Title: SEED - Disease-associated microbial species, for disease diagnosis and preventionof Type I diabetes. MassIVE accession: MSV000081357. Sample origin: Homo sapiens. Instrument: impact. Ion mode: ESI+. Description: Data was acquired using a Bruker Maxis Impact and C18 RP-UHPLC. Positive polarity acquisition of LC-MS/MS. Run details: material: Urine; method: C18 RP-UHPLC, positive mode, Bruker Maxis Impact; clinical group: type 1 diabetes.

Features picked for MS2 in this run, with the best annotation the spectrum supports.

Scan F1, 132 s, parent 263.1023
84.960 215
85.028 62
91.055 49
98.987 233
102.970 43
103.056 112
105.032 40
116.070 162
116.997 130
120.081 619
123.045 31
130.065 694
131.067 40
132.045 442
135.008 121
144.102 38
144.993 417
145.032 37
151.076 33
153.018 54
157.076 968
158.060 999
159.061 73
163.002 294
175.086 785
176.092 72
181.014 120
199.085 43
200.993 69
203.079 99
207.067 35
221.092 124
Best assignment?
Ion C13H15N2O4+, likely [M+H]+ of C13H14N2O4; structure open.
Peak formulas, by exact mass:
- 85.028 = C4H5O2+
- 91.055 = C7H7+
- 116.070 = C5H10NO2+
- 120.081 = C8H10N+
- 130.065 = C9H8N+
- 132.045 = C8H6NO+
- 153.018 = C7H5O4+
- 157.076 = C10H9N2+
- 158.060 = C10H8NO+
- 175.086 = C10H11N2O+ loss of C3H4O3
- 221.092 = C11H13N2O3+ loss of C2H2O
Possible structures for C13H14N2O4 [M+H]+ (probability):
- 0.30 2-acetamido-3-(2-oxo-1,3-dihydroindol-3-yl)propanoic acid, CC(=O)NC(CC1C(=O)Nc2ccccc21)C(=O)O
- 0.15 CC(=O)N1C(C(=O)O)CC2(O)c3ccccc3NC12
- 0.55 not listed

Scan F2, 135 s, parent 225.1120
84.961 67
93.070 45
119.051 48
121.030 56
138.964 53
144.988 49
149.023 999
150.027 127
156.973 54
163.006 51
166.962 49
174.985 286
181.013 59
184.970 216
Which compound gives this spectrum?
Not annotated.

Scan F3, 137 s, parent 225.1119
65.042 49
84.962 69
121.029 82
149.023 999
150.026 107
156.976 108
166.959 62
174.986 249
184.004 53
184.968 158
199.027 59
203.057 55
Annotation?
Unassigned.

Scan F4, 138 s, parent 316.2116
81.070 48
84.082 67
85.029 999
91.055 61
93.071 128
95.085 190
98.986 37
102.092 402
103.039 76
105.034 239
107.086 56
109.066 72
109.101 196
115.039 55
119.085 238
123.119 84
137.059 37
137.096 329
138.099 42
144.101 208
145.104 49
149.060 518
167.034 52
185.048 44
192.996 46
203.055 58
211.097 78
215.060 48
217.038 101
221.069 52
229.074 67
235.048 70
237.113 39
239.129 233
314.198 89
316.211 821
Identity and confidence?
CAR 9:1;O, C16H29NO5, [M+H]+; acylcarnitine by its class-specific fragments.
Peak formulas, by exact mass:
- 81.070 = C6H9+
- 85.029 = C4H5O2+
- 91.055 = C7H7+
- 95.085 = C7H11+
- 102.092 = C5H12NO+
- 103.039 = C4H7O3+
- 105.034 = C7H5O+
- 107.086 = C8H11+
- 109.101 = C8H13+
- 115.039 = C5H7O3+
- 119.085 = C9H11+
- 137.096 = C9H13O+
- 144.101 = C7H14NO2+
- 149.060 = C9H9O2+
- 167.034 = C8H7O4+
- 239.129 = C13H19O4+ loss of C3H11NO
- 316.211 = C16H30NO5+ precursor

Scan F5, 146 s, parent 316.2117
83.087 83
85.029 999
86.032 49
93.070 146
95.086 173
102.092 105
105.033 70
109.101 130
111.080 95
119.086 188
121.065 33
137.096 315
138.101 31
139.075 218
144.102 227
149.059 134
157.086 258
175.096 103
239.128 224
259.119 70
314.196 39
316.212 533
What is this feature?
CAR 9:1;O, C16H29NO5, [M+H]+; acylcarnitine by its class-specific fragments.
Peak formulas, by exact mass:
- 85.029 = C4H5O2+
- 93.070 = C7H9+
- 95.086 = C7H11+
- 102.092 = C5H12NO+
- 105.033 = C7H5O+
- 109.101 = C8H13+
- 111.080 = C7H11O+
- 119.086 = C9H11+
- 137.096 = C9H13O+
- 139.075 = C8H11O2+
- 144.102 = C7H14NO2+
- 149.059 = C9H9O2+
- 157.086 = C8H13O3+
- 175.096 = C8H15O4+
- 239.128 = C13H19O4+ loss of C3H11NO
- 316.212 = C16H30NO5+ precursor

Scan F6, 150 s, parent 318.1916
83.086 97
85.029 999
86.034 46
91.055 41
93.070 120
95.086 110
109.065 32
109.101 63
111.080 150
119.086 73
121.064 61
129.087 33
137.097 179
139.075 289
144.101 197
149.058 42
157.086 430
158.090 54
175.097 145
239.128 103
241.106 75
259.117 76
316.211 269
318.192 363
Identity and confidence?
Lipid: CAR 8:1;O2 (C15H27NO6, [M+H]+).
Peak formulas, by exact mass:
- 83.086 = C6H11+
- 85.029 = C4H5O2+
- 91.055 = C7H7+
- 93.070 = C7H9+
- 95.086 = C7H11+
- 109.101 = C8H13+
- 111.080 = C7H11O+
- 119.086 = C9H11+
- 121.064 = C8H9O+
- 137.097 = C9H13O+
- 139.075 = C8H11O2+
- 144.101 = C7H14NO2+
- 157.086 = C8H13O3+
- 175.097 = C8H15O4+
- 239.128 = C13H19O4+ loss of C2H9NO2
- 241.106 = C12H17O5+ loss of C3H11NO
- 259.117 = C12H19O6+ loss of C3H9N
- 318.192 = C15H28NO6+ precursor

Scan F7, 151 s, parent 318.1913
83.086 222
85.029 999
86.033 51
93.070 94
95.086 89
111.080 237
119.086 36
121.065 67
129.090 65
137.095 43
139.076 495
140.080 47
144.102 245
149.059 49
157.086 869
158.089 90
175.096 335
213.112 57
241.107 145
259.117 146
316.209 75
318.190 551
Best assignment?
Level 3: CAR 8:1;O2 | C15H27NO6 | [M+H]+.
Peak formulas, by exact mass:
- 83.086 = C6H11+
- 85.029 = C4H5O2+
- 93.070 = C7H9+
- 95.086 = C7H11+
- 111.080 = C7H11O+
- 121.065 = C8H9O+
- 129.090 = C7H13O2+
- 139.076 = C8H11O2+
- 144.102 = C7H14NO2+
- 149.059 = C9H9O2+
- 157.086 = C8H13O3+
- 175.096 = C8H15O4+
- 213.112 = C11H17O4+
- 241.107 = C12H17O5+ loss of C3H11NO
- 259.117 = C12H19O6+ loss of C3H9N
- 318.190 = C15H28NO6+ precursor

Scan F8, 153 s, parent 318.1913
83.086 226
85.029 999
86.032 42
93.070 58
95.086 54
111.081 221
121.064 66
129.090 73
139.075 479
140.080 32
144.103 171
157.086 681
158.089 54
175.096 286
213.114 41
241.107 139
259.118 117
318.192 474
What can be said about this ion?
acylcarnitine; CAR 8:1;O2; C15H27NO6; [M+H]+.
Peak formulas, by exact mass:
- 83.086 = C6H11+
- 85.029 = C4H5O2+
- 93.070 = C7H9+
- 95.086 = C7H11+
- 111.081 = C7H11O+
- 121.064 = C8H9O+
- 139.075 = C8H11O2+
- 144.103 = C7H14NO2+
- 157.086 = C8H13O3+
- 175.096 = C8H15O4+
- 241.107 = C12H17O5+ loss of C3H11NO
- 259.118 = C12H19O6+ loss of C3H9N
- 318.192 = C15H28NO6+ precursor

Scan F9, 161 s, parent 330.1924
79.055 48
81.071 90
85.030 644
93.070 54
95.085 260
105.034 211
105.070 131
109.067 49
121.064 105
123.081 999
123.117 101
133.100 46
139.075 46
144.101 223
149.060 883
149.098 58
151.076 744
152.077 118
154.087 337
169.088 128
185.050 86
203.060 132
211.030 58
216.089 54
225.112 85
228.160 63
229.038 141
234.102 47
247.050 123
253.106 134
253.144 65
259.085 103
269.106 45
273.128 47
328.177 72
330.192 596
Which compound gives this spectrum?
CAR 9:2;O2, C16H27NO6, [M+H]+; acylcarnitine by its class-specific fragments.
Peak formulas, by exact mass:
- 79.055 = C6H7+
- 93.070 = C7H9+
- 95.085 = C7H11+
- 105.034 = C7H5O+
- 105.070 = C8H9+
- 121.064 = C8H9O+
- 123.081 = C8H11O+
- 123.117 = C9H15+
- 133.100 = C10H13+
- 139.075 = C8H11O2+
- 144.101 = C7H14NO2+
- 149.060 = C9H9O2+
- 151.076 = C9H11O2+
- 154.087 = C8H12NO2+
- 225.112 = C12H17O4+
- 228.160 = C12H22NO3+
- 253.106 = C13H17O5+ loss of C3H11NO
- 253.144 = C14H21O4+ loss of C2H7NO2
- 330.192 = C16H28NO6+ precursor

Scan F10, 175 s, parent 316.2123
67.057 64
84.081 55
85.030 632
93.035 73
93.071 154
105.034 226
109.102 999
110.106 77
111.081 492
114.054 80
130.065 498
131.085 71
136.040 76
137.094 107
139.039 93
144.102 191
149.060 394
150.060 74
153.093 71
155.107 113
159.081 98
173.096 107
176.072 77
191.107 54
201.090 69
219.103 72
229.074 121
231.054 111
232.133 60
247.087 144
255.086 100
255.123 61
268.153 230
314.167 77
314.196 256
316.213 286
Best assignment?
Level 3: CAR 9:1;O | C16H29NO5 | [M+H]+.
Peak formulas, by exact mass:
- 84.081 = C5H10N+
- 93.071 = C7H9+
- 105.034 = C7H5O+
- 109.102 = C8H13+
- 111.081 = C7H11O+
- 114.054 = C5H8NO2+
- 130.065 = C9H8N+
- 131.085 = C10H11+
- 136.040 = C7H6NO2+
- 139.039 = C7H7O3+
- 144.102 = C7H14NO2+
- 149.060 = C9H9O2+
- 155.107 = C9H15O2+
- 159.081 = C11H11O+
- 173.096 = C12H13O+
- 232.133 = C14H18NO2+ loss of C2H12O3
- 268.153 = C14H22NO4+ loss of C2H8O
- 316.213 = C16H30NO5+ precursor

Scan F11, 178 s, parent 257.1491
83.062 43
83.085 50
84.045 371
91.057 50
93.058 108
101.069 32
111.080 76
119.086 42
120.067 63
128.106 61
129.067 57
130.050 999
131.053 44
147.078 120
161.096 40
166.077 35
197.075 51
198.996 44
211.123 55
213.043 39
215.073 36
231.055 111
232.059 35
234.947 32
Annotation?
Ion C12H21N2O4+, likely [M+H]+ of C12H20N2O4; structure open. Likely class: Carboxylic acids and derivatives.
Peak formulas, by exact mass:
- 83.085 = C6H11+
- 84.045 = C4H6NO+
- 93.058 = C6H7N+•
- 111.080 = C7H11O+
- 119.086 = C9H11+
- 128.106 = C7H14NO+
- 130.050 = C5H8NO3+
- 161.096 = C11H13O+ loss of CH8N2O3
Possible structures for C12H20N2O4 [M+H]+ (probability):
- 0.15 N(2)-[(2E)-3-methylhex-2-enoyl]-glutamine, CCCC(C)=CC(=O)NC(CCC(N)=O)C(=O)O
- 0.14 5-amino-2-(hept-2-enoylamino)-5-oxopentanoic acid, CCCCC=CC(=O)NC(CCC(N)=O)C(=O)O (in silico)
- 0.71 not listed

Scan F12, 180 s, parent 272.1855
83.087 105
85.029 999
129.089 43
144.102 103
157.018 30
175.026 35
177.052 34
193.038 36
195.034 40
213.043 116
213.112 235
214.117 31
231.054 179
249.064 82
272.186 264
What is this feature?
Fragments are those of a acylcarnitine. Mass fits CAR 7:1, C14H25NO4, as [M+H]+.
Peak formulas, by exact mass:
- 85.029 = C4H5O2+
- 144.102 = C7H14NO2+
- 213.112 = C11H17O4+ loss of C3H9N
- 272.186 = C14H26NO4+ precursor

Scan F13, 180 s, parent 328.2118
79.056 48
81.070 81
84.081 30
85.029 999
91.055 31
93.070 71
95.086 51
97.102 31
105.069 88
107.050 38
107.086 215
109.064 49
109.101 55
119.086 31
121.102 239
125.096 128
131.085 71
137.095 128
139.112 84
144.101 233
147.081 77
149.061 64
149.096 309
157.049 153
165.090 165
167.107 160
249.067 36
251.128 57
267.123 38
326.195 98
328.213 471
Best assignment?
[M+H]+ of CAR 10:2;O, C17H29NO5 (rule-based lipid annotation).
Peak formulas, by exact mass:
- 81.070 = C6H9+
- 93.070 = C7H9+
- 95.086 = C7H11+
- 105.069 = C8H9+
- 107.086 = C8H11+
- 109.101 = C8H13+
- 121.102 = C9H13+
- 125.096 = C8H13O+
- 131.085 = C10H11+
- 139.112 = C9H15O+
- 144.101 = C7H14NO2+
- 147.081 = C10H11O+
- 149.096 = C10H13O+
- 157.049 = C7H9O4+
- 165.090 = C10H13O2+
- 167.107 = C10H15O2+
- 251.128 = C14H19O4+ loss of C3H11NO
- 328.213 = C17H30NO5+ precursor

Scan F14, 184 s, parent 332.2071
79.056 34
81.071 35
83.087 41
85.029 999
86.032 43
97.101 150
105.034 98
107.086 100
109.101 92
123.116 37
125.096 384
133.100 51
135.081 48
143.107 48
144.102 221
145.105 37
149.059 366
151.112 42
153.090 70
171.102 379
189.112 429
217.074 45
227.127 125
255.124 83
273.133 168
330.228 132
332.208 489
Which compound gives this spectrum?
Level 3: CAR 9:1;O2 | C16H29NO6 | [M+H]+.
Peak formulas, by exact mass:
- 85.029 = C4H5O2+
- 97.101 = C7H13+
- 105.034 = C7H5O+
- 107.086 = C8H11+
- 109.101 = C8H13+
- 125.096 = C8H13O+
- 135.081 = C9H11O+
- 143.107 = C8H15O2+
- 144.102 = C7H14NO2+
- 149.059 = C9H9O2+
- 151.112 = C10H15O+
- 153.090 = C9H13O2+
- 171.102 = C9H15O3+
- 189.112 = C9H17O4+
- 227.127 = C12H19O4+
- 255.124 = C13H19O5+ loss of C3H11NO
- 273.133 = C13H21O6+ loss of C3H9N
- 332.208 = C16H30NO6+ precursor

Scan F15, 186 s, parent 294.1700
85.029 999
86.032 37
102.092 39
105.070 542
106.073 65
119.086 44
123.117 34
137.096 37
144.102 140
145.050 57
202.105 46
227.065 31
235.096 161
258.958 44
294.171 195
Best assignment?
Composition C16H24NO4+; not identified further.
Peak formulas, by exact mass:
- 85.029 = C4H5O2+
- 105.070 = C8H9+
- 119.086 = C9H11+
- 144.102 = C7H14NO2+
- 145.050 = C6H9O4+
- 235.096 = C13H15O4+ loss of C3H9N
- 294.171 = C16H24NO4+ precursor

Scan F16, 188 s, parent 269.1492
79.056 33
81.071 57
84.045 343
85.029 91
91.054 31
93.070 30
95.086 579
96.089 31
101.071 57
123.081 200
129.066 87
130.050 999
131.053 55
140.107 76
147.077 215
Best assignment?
Ion C13H21N2O4+, likely [M+H]+ of C13H20N2O4; structure open. Likely class: Carboxylic acids and derivatives.
Peak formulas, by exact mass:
- 81.071 = C6H9+
- 84.045 = C4H6NO+
- 85.029 = C4H5O2+
- 95.086 = C7H11+
- 101.071 = C4H9N2O+
- 123.081 = C8H11O+
- 129.066 = C5H9N2O2+
- 130.050 = C5H8NO3+
- 140.107 = C8H14NO+
- 147.077 = C5H11N2O3+

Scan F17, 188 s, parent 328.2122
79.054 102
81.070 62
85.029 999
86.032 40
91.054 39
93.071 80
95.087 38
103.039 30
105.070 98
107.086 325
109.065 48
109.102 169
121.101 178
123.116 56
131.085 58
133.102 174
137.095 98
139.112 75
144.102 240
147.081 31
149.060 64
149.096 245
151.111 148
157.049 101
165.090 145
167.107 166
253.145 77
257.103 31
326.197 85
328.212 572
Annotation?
Lipid: CAR 10:2;O (C17H29NO5, [M+H]+).
Peak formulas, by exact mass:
- 79.054 = C6H7+
- 81.070 = C6H9+
- 85.029 = C4H5O2+
- 93.071 = C7H9+
- 105.070 = C8H9+
- 107.086 = C8H11+
- 109.065 = C7H9O+
- 109.102 = C8H13+
- 121.101 = C9H13+
- 123.116 = C9H15+
- 131.085 = C10H11+
- 133.102 = C10H13+
- 137.095 = C9H13O+
- 139.112 = C9H15O+
- 144.102 = C7H14NO2+
- 149.060 = C9H9O2+
- 149.096 = C10H13O+
- 151.111 = C10H15O+
- 157.049 = C7H9O4+
- 165.090 = C10H13O2+
- 167.107 = C10H15O2+
- 328.212 = C17H30NO5+ precursor

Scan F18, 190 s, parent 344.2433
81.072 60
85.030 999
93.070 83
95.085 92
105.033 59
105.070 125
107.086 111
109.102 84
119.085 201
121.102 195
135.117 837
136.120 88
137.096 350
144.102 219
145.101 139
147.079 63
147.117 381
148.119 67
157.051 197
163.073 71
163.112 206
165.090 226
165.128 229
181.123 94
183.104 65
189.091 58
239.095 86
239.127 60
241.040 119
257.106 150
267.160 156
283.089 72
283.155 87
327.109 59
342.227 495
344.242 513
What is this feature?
Fragments are those of a acylcarnitine. Mass fits CAR 11:1;O, C18H33NO5, as [M+H]+.
Peak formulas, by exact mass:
- 93.070 = C7H9+
- 95.085 = C7H11+
- 105.033 = C7H5O+
- 105.070 = C8H9+
- 107.086 = C8H11+
- 109.102 = C8H13+
- 119.085 = C9H11+
- 135.117 = C10H15+
- 137.096 = C9H13O+
- 144.102 = C7H14NO2+
- 145.101 = C11H13+
- 147.117 = C11H15+
- 163.112 = C11H15O+
- 165.090 = C10H13O2+
- 165.128 = C11H17O+
- 181.123 = C11H17O2+
- 189.091 = C12H13O2+
- 267.160 = C15H23O4+ loss of C3H11NO
- 344.242 = C18H34NO5+ precursor
